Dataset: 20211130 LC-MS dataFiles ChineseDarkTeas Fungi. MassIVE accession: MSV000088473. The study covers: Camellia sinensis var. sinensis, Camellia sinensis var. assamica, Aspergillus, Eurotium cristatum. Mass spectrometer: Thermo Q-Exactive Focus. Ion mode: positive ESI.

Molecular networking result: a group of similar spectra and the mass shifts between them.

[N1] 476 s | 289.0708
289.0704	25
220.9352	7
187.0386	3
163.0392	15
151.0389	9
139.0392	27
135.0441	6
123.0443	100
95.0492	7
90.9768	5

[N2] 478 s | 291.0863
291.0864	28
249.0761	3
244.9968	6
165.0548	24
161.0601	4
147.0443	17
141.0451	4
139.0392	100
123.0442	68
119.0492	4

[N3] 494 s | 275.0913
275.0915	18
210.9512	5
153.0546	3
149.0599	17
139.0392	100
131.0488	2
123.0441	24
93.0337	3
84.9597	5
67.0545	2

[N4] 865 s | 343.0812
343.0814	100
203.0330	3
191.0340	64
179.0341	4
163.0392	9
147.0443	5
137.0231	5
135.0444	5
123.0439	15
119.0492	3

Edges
N2 - N3: 15.9950 (+O)
N4 - N2: 51.9949 (+C3O)
N2 - N1: 2.0155 (+H2)

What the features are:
N2: Neutral formula C15H14O6 ([M+H]+); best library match epicatechin, SMILES Oc1cc(O)c2c(c1)OC(c1ccc(O)c(O)c1)C(O)C2. Could also be 3`,4,4`,5,7-Pentahydroxyflavan (Oc1cc(O)c2c(c1)OC(c1ccc(O)c(O)c1)CC2O). Class: Phenylpropanoids and polyketides > Flavonoids.
N3: Main product ions: 139.0392 C7H7O3+, 123.0441 C7H7O2+. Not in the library, but it fragments like Loureirin D (COc1cc(O)cc(O)c1CCC(=O)c1ccc(O)cc1) offset by -14.0157 = -CH2. That gives C15H14O5 ([M+H]+). Reads as one CH2 fewer (demethylated form or lower homolog). The scaffold is a hypothesis.
N4: C18H15O7+; most likely C18H14O7 as [M+H]+. No structure assigned. Likely class: Flavonoids.
N1: Fragments: 163.0392 C9H7O3+, 151.0389 C8H7O3+, 139.0392 C7H7O3+, 135.0441 C8H7O2+, 123.0443 C7H7O2+, 95.0492 C6H7O+. C15H13O6+; most likely C15H12O6 as [M+H]+. No structure assigned. Estimated probability 0.97.
